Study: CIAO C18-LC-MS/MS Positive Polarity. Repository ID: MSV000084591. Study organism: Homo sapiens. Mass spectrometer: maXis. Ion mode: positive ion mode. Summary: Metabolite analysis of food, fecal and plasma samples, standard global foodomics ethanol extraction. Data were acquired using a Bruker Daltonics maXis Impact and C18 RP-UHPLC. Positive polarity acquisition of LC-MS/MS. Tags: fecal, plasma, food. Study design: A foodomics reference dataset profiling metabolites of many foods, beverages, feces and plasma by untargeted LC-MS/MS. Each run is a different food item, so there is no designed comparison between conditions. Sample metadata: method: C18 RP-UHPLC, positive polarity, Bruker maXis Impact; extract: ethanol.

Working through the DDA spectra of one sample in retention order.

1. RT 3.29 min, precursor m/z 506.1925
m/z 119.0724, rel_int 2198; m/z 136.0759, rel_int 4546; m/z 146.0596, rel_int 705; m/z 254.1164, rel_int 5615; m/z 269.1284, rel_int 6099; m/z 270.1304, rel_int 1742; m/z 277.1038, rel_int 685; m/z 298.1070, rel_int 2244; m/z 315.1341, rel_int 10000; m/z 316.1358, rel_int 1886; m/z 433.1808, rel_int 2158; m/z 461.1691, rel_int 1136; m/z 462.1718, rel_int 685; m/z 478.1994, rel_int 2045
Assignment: Likely formula C27H27N3O7 ([M+H]+, ion C27H28N3O7+).
Peaks:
m/z 119.0724 C8H9N+•
m/z 136.0759 C8H10NO+
m/z 146.0596 C9H8NO+
m/z 254.1164 C16H16NO2+
m/z 269.1284 C16H17N2O2+
m/z 277.1038 C10H17N2O7+
m/z 298.1070 C17H16NO4+
m/z 315.1341 C17H19N2O4+
m/z 461.1691 C26H25N2O6+ (CH3NO lost)
Candidates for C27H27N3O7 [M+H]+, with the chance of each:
NC1Cc2ccc(O)c(c2)Oc2ccc(cc2)CC(C(=O)O)NC(=O)C(Cc2ccc(O)cc2)NC1=O (in silico) 0.14
NC1Cc2ccc(cc2)Oc2cc(ccc2O)CC(C(=O)O)N=C(O)C(Cc2ccc(O)cc2)N=C1O (in silico) 0.03
not listed 0.83

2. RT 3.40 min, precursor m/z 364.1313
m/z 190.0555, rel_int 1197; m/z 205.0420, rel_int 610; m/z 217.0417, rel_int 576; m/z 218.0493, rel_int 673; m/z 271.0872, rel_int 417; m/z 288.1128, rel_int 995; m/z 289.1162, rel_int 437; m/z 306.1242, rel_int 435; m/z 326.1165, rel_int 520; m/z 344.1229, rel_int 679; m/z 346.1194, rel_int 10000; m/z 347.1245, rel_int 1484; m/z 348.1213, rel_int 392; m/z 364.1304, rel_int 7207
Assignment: Likely formula C17H18FN3O5 ([M+H]+, ion C17H19FN3O5+).
Peaks:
m/z 271.0872 C15H12FN2O2+ (C2H7NO3 lost)
m/z 306.1242 C15H17FN3O3+ (C2H2O2 lost)
m/z 344.1229 C17H18N3O5+ (HF lost)
m/z 346.1194 C17H17FN3O4+ (H2O lost)
m/z 364.1304 C17H19FN3O5+ precursor

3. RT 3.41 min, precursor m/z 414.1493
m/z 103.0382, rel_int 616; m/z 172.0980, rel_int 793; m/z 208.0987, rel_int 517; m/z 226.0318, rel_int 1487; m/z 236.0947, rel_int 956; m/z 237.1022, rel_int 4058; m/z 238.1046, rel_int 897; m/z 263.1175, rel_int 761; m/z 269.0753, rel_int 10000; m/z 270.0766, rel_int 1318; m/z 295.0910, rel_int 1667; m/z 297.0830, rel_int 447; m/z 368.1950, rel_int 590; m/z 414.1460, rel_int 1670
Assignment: Likely formula C21H23N3O4S ([M+H]+, ion C21H24N3O4S+).
Peaks:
m/z 103.0382 C4H7O3+
m/z 226.0318 C13H8NOS+
m/z 236.0947 C9H18NO4S+
m/z 237.1022 C15H13N2O+
m/z 263.1175 C17H15N2O+
m/z 269.0753 C15H13N2OS+
m/z 295.0910 C17H15N2OS+
m/z 414.1460 C21H24N3O4S+ precursor
Candidates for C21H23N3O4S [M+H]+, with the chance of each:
O=C(O)COCCN1CCN(C2=Nc3ccc(O)cc3Sc3ccccc32)CC1 (in silico) 0.17
not listed 0.83

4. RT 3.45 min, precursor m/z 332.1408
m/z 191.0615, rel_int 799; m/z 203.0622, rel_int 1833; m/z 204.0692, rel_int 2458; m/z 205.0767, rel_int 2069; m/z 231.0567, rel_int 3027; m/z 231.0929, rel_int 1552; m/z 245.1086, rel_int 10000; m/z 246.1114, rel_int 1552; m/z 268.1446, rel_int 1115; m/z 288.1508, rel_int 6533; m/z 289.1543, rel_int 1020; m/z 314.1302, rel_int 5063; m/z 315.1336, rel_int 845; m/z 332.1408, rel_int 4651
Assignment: Likely formula C17H18FN3O3 ([M+H]+, ion C17H19FN3O3+).
Peaks:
m/z 191.0615 C10H8FN2O+
m/z 203.0622 C11H8FN2O+
m/z 204.0692 C11H9FN2O+•
m/z 231.0567 C12H8FN2O2+
m/z 231.0929 C13H12FN2O+
m/z 245.1086 C14H14FN2O+ (C3H5NO2 lost)
m/z 288.1508 C16H19FN3O+ (CO2 lost)
m/z 314.1302 C17H17FN3O2+ (H2O lost)
m/z 332.1408 C17H19FN3O3+ precursor

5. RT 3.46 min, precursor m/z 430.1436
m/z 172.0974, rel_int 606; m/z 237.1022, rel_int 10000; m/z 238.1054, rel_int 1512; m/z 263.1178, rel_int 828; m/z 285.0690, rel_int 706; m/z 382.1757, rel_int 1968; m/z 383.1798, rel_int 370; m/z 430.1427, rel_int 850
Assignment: Likely formula C21H23N3O5S ([M+H]+, ion C21H24N3O5S+).
Peaks:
m/z 172.0974 C8H14NO3+
m/z 237.1022 C15H13N2O+
m/z 263.1178 C17H15N2O+
m/z 285.0690 C15H13N2O2S+
m/z 382.1757 C21H24N3O4+ (OS lost)
m/z 430.1427 C21H24N3O5S+ precursor
Candidates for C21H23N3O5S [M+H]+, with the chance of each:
O=C(O)COCCN1CCN(C2=Nc3ccc(O)cc3S(=O)c3ccccc32)CC1 (in silico) 0.20
not listed 0.80

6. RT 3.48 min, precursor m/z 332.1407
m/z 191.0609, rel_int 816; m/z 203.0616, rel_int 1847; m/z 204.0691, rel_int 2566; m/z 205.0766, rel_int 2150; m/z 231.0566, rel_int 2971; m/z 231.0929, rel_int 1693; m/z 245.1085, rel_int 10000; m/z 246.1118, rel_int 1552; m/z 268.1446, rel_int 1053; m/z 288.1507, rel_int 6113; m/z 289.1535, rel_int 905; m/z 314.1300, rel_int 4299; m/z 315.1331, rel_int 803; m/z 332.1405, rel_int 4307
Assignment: Likely formula C17H18FN3O3 ([M+H]+, ion C17H19FN3O3+).
Peaks:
m/z 191.0609 C10H8FN2O+
m/z 203.0616 C11H8FN2O+
m/z 204.0691 C11H9FN2O+•
m/z 231.0566 C12H8FN2O2+
m/z 231.0929 C13H12FN2O+
m/z 245.1085 C14H14FN2O+ (C3H5NO2 lost)
m/z 288.1507 C16H19FN3O+ (CO2 lost)
m/z 314.1300 C17H17FN3O2+ (H2O lost)
m/z 332.1405 C17H19FN3O3+ precursor

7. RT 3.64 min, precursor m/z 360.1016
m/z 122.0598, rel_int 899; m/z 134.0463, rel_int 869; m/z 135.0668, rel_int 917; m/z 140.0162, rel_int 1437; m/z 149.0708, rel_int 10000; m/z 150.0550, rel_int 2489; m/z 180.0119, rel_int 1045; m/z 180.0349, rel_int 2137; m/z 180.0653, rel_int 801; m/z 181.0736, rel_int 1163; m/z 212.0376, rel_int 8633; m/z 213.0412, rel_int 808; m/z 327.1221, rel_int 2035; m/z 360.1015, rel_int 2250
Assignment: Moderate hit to Omeprazole sulfide 5-carboxylic acid, COc1ccc2[nH]c(SCc3ncc(C(=O)O)c(OC)c3C)nc2c1; C17H17N3O4S as [M+H]+. The formula is firmer than the structure.
Peaks:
m/z 122.0598 C7H8NO+
m/z 149.0708 C8H9N2O+
m/z 150.0550 C8H8NO2+
m/z 180.0119 C8H6NO2S+
m/z 180.0653 C9H10NO3+
m/z 181.0736 C9H11NO3+•
m/z 212.0376 C9H10NO3S+
m/z 327.1221 C17H17N3O4+•
m/z 360.1015 C17H18N3O4S+ precursor

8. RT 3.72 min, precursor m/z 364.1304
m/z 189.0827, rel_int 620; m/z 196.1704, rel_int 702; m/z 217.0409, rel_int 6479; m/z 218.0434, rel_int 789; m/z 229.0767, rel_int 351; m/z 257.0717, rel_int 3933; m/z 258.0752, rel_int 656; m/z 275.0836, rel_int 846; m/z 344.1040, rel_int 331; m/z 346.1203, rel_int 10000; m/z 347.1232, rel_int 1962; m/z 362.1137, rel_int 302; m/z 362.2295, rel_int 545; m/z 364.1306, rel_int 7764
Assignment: Likely formula C17H18FN3O5 ([M+H]+, ion C17H19FN3O5+).
Peaks:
m/z 189.0827 C11H10FN2+
m/z 217.0409 C11H6FN2O2+
m/z 257.0717 C14H10FN2O2+
m/z 275.0836 C14H12FN2O3+ (C3H7NO2 lost)
m/z 346.1203 C17H17FN3O4+ (H2O lost)
m/z 364.1306 C17H19FN3O5+ precursor

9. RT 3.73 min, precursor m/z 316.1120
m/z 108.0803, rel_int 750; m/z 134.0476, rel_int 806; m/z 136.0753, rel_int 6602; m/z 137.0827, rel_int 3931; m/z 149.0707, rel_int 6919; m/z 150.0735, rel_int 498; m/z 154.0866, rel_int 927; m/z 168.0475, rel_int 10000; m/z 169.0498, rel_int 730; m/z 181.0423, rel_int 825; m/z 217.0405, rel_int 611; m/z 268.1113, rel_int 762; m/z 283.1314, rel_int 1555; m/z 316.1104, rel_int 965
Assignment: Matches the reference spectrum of Omeprazole 4-desmethylthioether. Formula C16H17N3O2S, ion [M+H]+, structure O=c1c(C)c[nH]c(CSc2nc3cc(OC)ccc3[nH]2)c1C. Isomers are not excluded.
Peaks:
m/z 108.0803 C7H10N+
m/z 136.0753 C8H10NO+ (piece *Cc1[nH]cc(C)c(=O)c1C)
m/z 137.0827 C8H11NO+•
m/z 149.0707 C8H9N2O+ (piece *c1nc2cc(OC)ccc2[nH]1)
m/z 168.0475 C8H10NOS+ (piece *SCc1[nH]cc(C)c(=O)c1C)
m/z 181.0423 C8H9N2OS+ (piece *Sc1nc2cc(OC)ccc2[nH]1)
m/z 283.1314 C16H17N3O2+•
m/z 316.1104 C16H18N3O2S+ precursor

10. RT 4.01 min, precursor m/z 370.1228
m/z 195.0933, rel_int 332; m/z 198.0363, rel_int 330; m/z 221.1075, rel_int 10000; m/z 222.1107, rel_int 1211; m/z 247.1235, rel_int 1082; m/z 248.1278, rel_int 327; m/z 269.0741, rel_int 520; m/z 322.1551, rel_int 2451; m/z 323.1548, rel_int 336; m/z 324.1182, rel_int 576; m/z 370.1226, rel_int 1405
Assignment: Likely formula C19H19N3O3S ([M+H]+, ion C19H20N3O3S+). Likely class: Benzothiazepines.
Peaks:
m/z 221.1075 C15H13N2+
m/z 247.1235 C17H15N2+
m/z 269.0741 C15H13N2OS+
m/z 322.1551 C19H20N3O2+ (OS lost)
m/z 370.1226 C19H20N3O3S+ precursor
Candidates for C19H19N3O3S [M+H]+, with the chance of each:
O=C(O)CN1CCN(C2=Nc3ccccc3S(=O)c3ccccc32)CC1 (in silico) 0.22
not listed 0.78

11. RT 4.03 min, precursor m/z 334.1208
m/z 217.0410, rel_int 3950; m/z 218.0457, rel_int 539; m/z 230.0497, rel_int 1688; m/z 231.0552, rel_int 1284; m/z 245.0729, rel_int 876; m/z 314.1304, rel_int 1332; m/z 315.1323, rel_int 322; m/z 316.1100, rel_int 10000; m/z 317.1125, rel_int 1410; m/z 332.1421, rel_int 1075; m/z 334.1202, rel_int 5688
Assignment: Likely formula C16H16FN3O4 ([M+H]+, ion C16H17FN3O4+).
Peaks:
m/z 217.0410 C11H6FN2O2+
m/z 245.0729 C13H10FN2O2+ (C3H7NO2 lost)
m/z 316.1100 C16H15FN3O3+ (H2O lost)
m/z 334.1202 C16H17FN3O4+ precursor
Candidates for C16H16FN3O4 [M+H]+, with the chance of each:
O=CNCCNc1cc2c(cc1F)c(=O)c(C(=O)O)cn2C1CC1 (in silico) 0.17
CC1COc2c(N3CC(N)C3)c(F)cc3c(=O)c(C(=O)O)cn1c23 0.08
not listed 0.75

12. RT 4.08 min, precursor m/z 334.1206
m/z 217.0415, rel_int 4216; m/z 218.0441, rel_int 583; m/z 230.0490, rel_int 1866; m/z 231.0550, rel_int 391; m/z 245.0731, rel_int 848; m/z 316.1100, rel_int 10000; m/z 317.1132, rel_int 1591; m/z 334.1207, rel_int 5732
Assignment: Likely formula C16H16FN3O4 ([M+H]+, ion C16H17FN3O4+).
Peaks:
m/z 217.0415 C11H6FN2O2+
m/z 230.0490 C12H7FN2O2+•
m/z 316.1100 C16H15FN3O3+ (H2O lost)
m/z 334.1207 C16H17FN3O4+ precursor
Candidates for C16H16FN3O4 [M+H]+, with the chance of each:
O=CNCCNc1cc2c(cc1F)c(=O)c(C(=O)O)cn2C1CC1 (in silico) 0.17
CC1COc2c(N3CC(N)C3)c(F)cc3c(=O)c(C(=O)O)cn1c23 0.08
not listed 0.75

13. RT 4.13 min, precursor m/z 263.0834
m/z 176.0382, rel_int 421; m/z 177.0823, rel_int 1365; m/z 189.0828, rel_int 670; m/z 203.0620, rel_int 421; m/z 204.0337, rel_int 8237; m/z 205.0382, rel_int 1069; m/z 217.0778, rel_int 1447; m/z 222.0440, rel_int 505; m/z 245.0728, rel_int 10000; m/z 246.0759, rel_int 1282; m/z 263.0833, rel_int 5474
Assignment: Likely formula C13H11FN2O3 ([M+H]+, ion C13H12FN2O3+).
Peaks:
m/z 177.0823 C10H10FN2+ (C3H2O3 lost)
m/z 189.0828 C11H10FN2+ (C2H2O3 lost)
m/z 203.0620 C11H8FN2O+ (C2H4O2 lost)
m/z 204.0337 C10H5FN2O2+•
m/z 217.0778 C12H10FN2O+ (CH2O2 lost)
m/z 245.0728 C13H10FN2O2+ (H2O lost)
m/z 263.0833 C13H12FN2O3+ precursor
Candidates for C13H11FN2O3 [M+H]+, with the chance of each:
Nc1cc2c(cc1F)c(=O)c(C(=O)O)cn2C1CC1 0.38
not listed 0.62

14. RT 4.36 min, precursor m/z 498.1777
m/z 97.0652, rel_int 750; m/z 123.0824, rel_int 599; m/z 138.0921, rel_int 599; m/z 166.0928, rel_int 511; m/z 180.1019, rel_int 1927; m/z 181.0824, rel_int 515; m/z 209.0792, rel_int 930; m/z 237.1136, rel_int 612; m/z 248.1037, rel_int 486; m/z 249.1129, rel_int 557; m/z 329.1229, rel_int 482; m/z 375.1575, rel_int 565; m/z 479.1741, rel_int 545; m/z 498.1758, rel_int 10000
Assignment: No confident match or formula.

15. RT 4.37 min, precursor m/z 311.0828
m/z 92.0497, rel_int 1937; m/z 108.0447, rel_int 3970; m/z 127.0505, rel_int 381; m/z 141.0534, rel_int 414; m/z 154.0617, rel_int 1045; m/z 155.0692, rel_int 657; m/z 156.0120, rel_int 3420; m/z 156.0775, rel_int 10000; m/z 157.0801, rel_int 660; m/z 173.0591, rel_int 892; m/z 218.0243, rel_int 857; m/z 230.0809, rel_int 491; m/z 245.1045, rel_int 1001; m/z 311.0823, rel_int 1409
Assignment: The ion is C12H15N4O4S+.
Peaks:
m/z 92.0497 C6H6N+
m/z 108.0447 C6H6NO+
m/z 154.0617 C6H8N3O2+
m/z 156.0120 C6H6NO2S+
m/z 156.0775 C6H10N3O2+
m/z 311.0823 C12H15N4O4S+ precursor

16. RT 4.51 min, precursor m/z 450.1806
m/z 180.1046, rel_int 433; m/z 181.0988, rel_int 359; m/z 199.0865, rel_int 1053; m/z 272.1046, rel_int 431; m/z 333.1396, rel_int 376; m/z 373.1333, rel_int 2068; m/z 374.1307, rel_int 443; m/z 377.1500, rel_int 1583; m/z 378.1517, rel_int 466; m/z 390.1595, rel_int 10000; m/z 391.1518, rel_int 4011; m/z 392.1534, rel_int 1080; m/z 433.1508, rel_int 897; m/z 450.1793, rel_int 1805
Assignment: Not annotated.

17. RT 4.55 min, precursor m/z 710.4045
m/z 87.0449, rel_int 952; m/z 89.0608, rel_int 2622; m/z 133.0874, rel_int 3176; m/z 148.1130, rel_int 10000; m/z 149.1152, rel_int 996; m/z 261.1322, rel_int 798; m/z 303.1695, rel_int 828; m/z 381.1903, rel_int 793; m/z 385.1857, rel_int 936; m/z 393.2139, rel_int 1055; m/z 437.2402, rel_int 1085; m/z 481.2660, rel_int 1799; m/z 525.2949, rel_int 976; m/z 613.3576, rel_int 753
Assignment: No confident match or formula.

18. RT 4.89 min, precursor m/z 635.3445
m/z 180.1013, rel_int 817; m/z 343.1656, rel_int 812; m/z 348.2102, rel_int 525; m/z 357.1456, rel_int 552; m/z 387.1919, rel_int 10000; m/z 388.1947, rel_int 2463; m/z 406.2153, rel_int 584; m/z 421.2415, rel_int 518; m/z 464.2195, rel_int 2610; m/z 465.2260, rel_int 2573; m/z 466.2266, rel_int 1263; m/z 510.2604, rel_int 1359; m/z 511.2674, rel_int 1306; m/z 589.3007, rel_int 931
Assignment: Not annotated.

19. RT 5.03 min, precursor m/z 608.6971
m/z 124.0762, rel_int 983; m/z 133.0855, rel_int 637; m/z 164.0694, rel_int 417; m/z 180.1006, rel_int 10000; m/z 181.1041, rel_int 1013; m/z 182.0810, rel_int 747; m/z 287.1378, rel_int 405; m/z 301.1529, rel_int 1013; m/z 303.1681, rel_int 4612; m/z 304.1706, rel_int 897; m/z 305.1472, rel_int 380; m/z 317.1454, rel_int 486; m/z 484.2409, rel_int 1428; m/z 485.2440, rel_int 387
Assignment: Not annotated.

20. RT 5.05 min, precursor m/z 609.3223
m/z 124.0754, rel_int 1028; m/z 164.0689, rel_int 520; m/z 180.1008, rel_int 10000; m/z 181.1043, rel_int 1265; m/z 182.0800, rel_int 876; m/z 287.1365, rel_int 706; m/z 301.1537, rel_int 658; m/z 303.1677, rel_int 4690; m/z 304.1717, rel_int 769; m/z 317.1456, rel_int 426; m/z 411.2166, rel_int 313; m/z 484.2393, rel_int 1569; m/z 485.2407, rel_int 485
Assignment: No annotation.

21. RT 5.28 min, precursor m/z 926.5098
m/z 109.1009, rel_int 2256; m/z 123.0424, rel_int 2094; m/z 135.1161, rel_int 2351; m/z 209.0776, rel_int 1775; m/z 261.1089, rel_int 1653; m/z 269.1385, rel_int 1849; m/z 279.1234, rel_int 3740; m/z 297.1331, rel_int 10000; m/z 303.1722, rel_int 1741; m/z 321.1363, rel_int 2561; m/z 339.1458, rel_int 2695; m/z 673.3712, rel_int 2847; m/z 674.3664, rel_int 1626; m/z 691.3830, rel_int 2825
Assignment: Amphotericin A, CC1C=CC=CCCC=CC=CC=CC=CC(OC2OC(C)C(O)C(N)C2O)CC2OC(O)(CC(O)CC(O)C(O)CCC(O)CC(O)CC(=O)OC(C)C(C)C1O)CC(O)C2C(=O)O or a close isomer (C47H75NO17, [M+H]+).
Peaks:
m/z 109.1009 C8H13+
m/z 135.1161 C10H15+
m/z 269.1385 C14H21O5+
m/z 279.1234 C15H19O5+
m/z 297.1331 C15H21O6+
m/z 321.1363 C20H19NO3+•
m/z 339.1458 C20H21NO4+•
m/z 674.3664 C37H54O11+•
Candidates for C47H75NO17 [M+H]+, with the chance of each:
Nystatin, CC1C=CC=CCCC=CC=CC=CC=CC(OC2OC(C)C(O)C(N)C2O)CC2OC(O)(CC(O)C(O)CCC(O)CC(O)CC(O)CC(=O)OC(C)C(C)C1O)CC(O)C2C(=O)O 0.30
Amphotericin A, CC1C=CC=CCCC=CC=CC=CC=CC(OC2OC(C)C(O)C(N)C2O)CC2OC(O)(CC(O)CC(O)C(O)CCC(O)CC(O)CC(=O)OC(C)C(C)C1O)CC(O)C2C(=O)O 0.07
CC1C=CC=CCCC=CC=CC=CC=CC(OC2OC(C)C(O)C(N)C2O)CC(O)C(C(=O)O)C(O)CC(=O)CC(O)C(O)CCC(O)CC(O)CC(O)CC(=O)OC(C)C(C)C1O 0.04
CC1C=CC=CC=CC=CC=CC=CC=CC(OC2OC(C)C(O)C(N)C2O)CC2OC(O)(CC(O)CC(O)C(O)CCC(O)CC(O)CC(O)OC(C)C(C)C1O)CC(O)C2C(=O)O 0.03
not listed 0.56

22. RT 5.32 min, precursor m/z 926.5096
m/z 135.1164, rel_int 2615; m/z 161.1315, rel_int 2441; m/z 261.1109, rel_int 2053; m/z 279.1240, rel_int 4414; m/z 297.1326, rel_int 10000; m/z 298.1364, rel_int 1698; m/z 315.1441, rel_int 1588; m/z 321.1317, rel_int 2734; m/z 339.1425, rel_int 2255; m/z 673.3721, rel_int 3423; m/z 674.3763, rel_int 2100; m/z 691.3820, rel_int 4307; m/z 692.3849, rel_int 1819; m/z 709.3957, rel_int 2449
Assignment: C47H75NO17, [M+H]+: Nystatin or an isomer (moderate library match). CC1C=CC=CCCC=CC=CC=CC=CC(OC2OC(C)C(O)C(N)C2O)CC2OC(O)(CC(O)C(O)CCC(O)CC(O)CC(O)CC(=O)OC(C)C(C)C1O)CC(O)C2C(=O)O.
Peaks:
m/z 135.1164 C10H15+
m/z 161.1315 C12H17+
m/z 279.1240 C18H17NO2+•
m/z 297.1326 C15H21O6+
m/z 315.1441 C15H23O7+
m/z 339.1425 C17H23O7+
m/z 674.3763 C33H56NO13+

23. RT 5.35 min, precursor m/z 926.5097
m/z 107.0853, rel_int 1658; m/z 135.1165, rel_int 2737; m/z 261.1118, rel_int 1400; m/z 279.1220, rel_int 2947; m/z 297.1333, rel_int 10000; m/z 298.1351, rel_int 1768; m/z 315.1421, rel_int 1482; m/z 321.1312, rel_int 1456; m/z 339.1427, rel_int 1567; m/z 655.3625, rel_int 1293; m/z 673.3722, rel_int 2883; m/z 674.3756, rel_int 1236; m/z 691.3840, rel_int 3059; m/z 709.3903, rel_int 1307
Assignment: Level 3: C47H75NO17 | [M+H]+ | Nystatin or isomer | CC1C=CC=CCCC=CC=CC=CC=CC(OC2OC(C)C(O)C(N)C2O)CC2OC(O)(CC(O)C(O)CCC(O)CC(O)CC(O)CC(=O)OC(C)C(C)C1O)CC(O)C2C(=O)O.
Peaks:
m/z 107.0853 C8H11+
m/z 135.1165 C10H15+
m/z 279.1220 C15H19O5+
m/z 297.1333 C15H21O6+
m/z 339.1427 C17H23O7+
m/z 709.3903 C33H59NO15+•

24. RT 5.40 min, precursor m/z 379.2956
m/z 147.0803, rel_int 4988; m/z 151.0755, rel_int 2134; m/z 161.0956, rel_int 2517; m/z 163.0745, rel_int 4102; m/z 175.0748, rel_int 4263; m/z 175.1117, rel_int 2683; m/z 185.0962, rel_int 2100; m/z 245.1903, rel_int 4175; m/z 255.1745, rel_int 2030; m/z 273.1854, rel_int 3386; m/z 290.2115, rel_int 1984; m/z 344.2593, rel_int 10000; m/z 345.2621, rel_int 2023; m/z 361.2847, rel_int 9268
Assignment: Best ion formula, uncertain: C22H39N2O3+.
Peaks:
m/z 147.0803 C10H11O+
m/z 151.0755 C9H11O2+
m/z 161.0956 C11H13O+
m/z 163.0745 C10H11O2+
m/z 175.0748 C11H11O2+
m/z 175.1117 C12H15O+
m/z 185.0962 C13H13O+
m/z 245.1903 C17H25O+
m/z 290.2115 C18H28NO2+ (C4H11NO lost)
m/z 344.2593 C22H34NO2+ (H2O + NH3 lost)
m/z 361.2847 C22H37N2O2+ (H2O lost)

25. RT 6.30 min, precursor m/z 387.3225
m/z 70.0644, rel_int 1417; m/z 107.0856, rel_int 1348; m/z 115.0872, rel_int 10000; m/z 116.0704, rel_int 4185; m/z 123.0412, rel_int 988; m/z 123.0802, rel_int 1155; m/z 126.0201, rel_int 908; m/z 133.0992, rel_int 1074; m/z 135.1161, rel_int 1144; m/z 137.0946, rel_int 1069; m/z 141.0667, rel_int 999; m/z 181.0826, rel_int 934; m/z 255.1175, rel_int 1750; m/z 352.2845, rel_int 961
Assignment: Likely formula C21H42N2O4 ([M+H]+, ion C21H43N2O4+).
Peaks:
m/z 70.0644 C4H8N+
m/z 107.0856 C8H11+
m/z 115.0872 C5H11N2O+
m/z 116.0704 C5H10NO2+
m/z 135.1161 C10H15+
m/z 141.0667 C6H9N2O2+
m/z 352.2845 C21H38NO3+ (H2O + NH3 lost)
Candidates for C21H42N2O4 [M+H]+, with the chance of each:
CCCCCCCCCCCCCC(O)CC(=O)NCCCC(N)C(=O)O (in silico) 0.12
3-hydroxyhexadecanoyl ornithine, CCCCCCCCCCCCCC(O)CC(=O)NC(CCCN)C(=O)O 0.03
not listed 0.85

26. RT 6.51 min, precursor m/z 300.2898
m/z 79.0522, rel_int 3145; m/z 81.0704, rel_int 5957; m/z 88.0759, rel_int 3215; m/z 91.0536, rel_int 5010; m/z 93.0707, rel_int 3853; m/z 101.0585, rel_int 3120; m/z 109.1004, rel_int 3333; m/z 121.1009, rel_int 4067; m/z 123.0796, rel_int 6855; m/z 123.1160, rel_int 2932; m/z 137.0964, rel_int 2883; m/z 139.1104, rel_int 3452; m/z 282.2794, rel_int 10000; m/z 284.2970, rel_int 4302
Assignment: The ion is C18H38NO2+.
Peaks:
m/z 81.0704 C6H9+
m/z 88.0759 C4H10NO+
m/z 91.0536 C7H7+
m/z 93.0707 C7H9+
m/z 109.1004 C8H13+
m/z 121.1009 C9H13+
m/z 123.1160 C9H15+
m/z 137.0964 C9H13O+
m/z 282.2794 C18H36NO+ (H2O lost)

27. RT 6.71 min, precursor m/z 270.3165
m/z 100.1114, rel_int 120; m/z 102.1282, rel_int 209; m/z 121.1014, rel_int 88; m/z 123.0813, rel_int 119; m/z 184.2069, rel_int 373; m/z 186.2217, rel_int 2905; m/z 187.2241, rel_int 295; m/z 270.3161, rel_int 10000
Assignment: The ion is C18H40N+. Likely class: Organonitrogen compounds.
Peaks:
m/z 100.1114 C6H14N+
m/z 102.1282 C6H16N+
m/z 186.2217 C12H28N+ (C6H12 lost)
m/z 270.3161 C18H40N+ precursor

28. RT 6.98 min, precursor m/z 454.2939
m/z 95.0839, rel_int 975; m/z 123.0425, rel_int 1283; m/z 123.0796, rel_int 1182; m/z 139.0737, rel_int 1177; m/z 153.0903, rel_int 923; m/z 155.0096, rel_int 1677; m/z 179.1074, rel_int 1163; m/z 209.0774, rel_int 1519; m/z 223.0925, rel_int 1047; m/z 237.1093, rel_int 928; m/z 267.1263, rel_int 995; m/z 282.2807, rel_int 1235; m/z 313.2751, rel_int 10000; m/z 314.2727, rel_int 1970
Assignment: Fragments are those of a lysophosphatidylethanolamine. Mass fits LPE 16:0, C21H44NO7P, as [M+H]+. Branching and the place of the chain on the backbone are not determined.
Peaks:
m/z 153.0903 C9H13O2+
m/z 155.0096 C3H8O5P+
m/z 179.1074 C11H15O2+

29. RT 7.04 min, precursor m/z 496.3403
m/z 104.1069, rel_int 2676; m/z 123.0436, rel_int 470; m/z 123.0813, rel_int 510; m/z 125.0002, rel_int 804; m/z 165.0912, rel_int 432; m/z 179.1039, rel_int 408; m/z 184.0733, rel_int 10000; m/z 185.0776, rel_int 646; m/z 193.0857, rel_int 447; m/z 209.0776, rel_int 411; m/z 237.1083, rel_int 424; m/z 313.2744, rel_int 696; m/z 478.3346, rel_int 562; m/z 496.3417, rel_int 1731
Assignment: LPC 16:0, C24H50NO7P, [M+H]+; lysophosphatidylcholine by its class-specific fragments.
Peaks:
m/z 104.1069 C5H14NO+
m/z 125.0002 C2H6O4P+
m/z 165.0912 C10H13O2+
m/z 184.0733 C5H15NO4P+
m/z 193.0857 C11H13O3+
m/z 313.2744 C19H37O3+
m/z 496.3417 C24H51NO7P+ precursor

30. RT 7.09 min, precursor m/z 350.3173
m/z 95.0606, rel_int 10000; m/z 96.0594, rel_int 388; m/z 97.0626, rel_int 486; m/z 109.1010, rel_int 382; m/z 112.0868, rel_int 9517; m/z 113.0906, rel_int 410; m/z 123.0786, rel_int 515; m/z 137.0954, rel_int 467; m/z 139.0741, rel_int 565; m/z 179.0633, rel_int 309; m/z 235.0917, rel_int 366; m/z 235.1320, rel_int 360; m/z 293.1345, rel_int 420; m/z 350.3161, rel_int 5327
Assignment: Likely formula C21H39N3O ([M+H]+, ion C21H40N3O+). Likely class: Fatty Acyls.
Peaks:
m/z 95.0606 C5H7N2+
m/z 112.0868 C5H10N3+
m/z 137.0954 C9H13O+
m/z 350.3161 C21H40N3O+ precursor
